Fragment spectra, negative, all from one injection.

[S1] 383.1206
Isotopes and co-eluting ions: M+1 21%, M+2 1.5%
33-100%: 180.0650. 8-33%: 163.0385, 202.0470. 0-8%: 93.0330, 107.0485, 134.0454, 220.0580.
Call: Putatively Tyrosine (C9H11NO3, [2M+Na-2H]-): NC(Cc1ccc(O)cc1)C(=O)O. Compound class: Organic acids and derivatives > Carboxylic acids and derivatives. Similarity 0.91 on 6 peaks. It comes off at 6.1 min. CE 35.
Peaks: 93.0330: C4H6NaO- | 180.0650: C7H11NNaO3- | 202.0470: C8H10O6-•

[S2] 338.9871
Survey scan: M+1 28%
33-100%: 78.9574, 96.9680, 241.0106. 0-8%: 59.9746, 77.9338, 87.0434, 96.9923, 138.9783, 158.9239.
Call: Level 2: Fosfructose | C6H14O12P2 | [M-H]- | O=P(O)(O)OCC1OC(O)(COP(=O)(O)O)C(O)C1O The spectrum does not separate it from Glucose-1,6-diphosphate (O=P(O)(O)OCC1OC(OP(=O)(O)O)C(O)C(O)C1O). Class: Organooxygen compounds. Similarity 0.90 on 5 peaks. It comes off at 11.1 min. CE 35.
Peaks: 241.0106: C6H10O8P- loss of H3PO4

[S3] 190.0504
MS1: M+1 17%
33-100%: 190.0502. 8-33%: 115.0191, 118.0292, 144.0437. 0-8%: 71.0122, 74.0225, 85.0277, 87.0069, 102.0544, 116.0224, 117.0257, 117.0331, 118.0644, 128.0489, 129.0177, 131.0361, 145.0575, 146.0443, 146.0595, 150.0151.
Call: The ion is C10H8NO3-. Confidence 0.99. It comes off at 4.4 min. CE 35.
Peaks: 118.0292: C7H4NO- loss of C3H4O2 | 190.0502: C10H8NO3- (precursor)

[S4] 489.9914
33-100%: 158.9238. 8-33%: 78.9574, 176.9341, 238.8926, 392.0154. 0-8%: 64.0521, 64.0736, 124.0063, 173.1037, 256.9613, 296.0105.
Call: [M-H]- of Deoxyadenosine triphosphate (C10H16N5O12P3); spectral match. Nc1ncnc2c1ncn2C1CC(O)C(COP(=O)(O)OP(=O)(O)OP(=O)(O)O)O1. Compound class: Purine nucleotides. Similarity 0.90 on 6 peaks. It comes off at 9.0 min. CE 35.
Peaks: 392.0154: C10H12N5O8P2- (piece *P(=O)(O)OP(=O)(O)OCC1OC(n2cnc3c(N)ncnc32)CC1O)

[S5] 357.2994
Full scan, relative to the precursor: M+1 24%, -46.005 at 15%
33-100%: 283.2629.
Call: The ion is C21H41O4-. Confidence 1.00. It comes off at 1.6 min. CE 35.
Peaks: 283.2629: C18H35O2- loss of C3H6O2

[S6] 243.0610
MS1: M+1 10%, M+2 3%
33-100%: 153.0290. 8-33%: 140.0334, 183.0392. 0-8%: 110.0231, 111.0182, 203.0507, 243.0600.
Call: Level 2: Pseudouridine | C9H12N2O6 | [M-H]- | OCC1OC(c2cnc(O)nc2O)C(O)C1O. Belongs to Nucleoside and nucleotide analogues. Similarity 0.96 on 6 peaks. It comes off at 5.9 min. CE 35.

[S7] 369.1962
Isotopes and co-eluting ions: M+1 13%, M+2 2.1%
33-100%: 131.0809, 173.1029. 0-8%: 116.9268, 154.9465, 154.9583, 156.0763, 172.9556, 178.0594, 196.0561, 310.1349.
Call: The ion is C12H26N8NaO4-. Another ion of the same compound would help confirm this. Confidence 0.98. It comes off at 13.0 min. CE 35.

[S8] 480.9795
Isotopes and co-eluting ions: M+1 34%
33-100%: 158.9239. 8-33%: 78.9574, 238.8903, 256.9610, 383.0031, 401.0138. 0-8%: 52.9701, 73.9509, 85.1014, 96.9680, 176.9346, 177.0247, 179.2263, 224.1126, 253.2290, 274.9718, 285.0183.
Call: No confident match or formula. It comes off at 9.1 min. CE 35.

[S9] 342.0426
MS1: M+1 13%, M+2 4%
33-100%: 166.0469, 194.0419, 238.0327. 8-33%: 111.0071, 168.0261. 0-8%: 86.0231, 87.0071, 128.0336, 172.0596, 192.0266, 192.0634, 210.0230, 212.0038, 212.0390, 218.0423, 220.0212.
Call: Likely formula C11H15NO10 ([M+Na-2H]-, ion C11H13NNaO10-). Class: Carboxylic acids and derivatives. Another ion of the same compound would help confirm this. Confidence 0.93. It comes off at 12.5 min. CE 35.
Peaks: 111.0071: C3H4NaO3- | 192.0266: C7H7NNaO4- | 212.0038: C4H6NO9- | 220.0212: C8H7NNaO5- | 238.0327: C8H9NNaO6-

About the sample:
Sample origin: Mus musculus
Mass spectrometer: Thermo Q Exactive Orbitrap
Study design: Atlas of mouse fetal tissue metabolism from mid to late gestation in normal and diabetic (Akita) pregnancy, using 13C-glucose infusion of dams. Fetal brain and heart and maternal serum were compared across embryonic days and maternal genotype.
Genotype: wild type dam
Health: normal pregnancy (euglycemic)
Treatment: 13C-glucose infusion of dam for 3 hours
Material: fetal brain
Time: embryonic day 12
Project: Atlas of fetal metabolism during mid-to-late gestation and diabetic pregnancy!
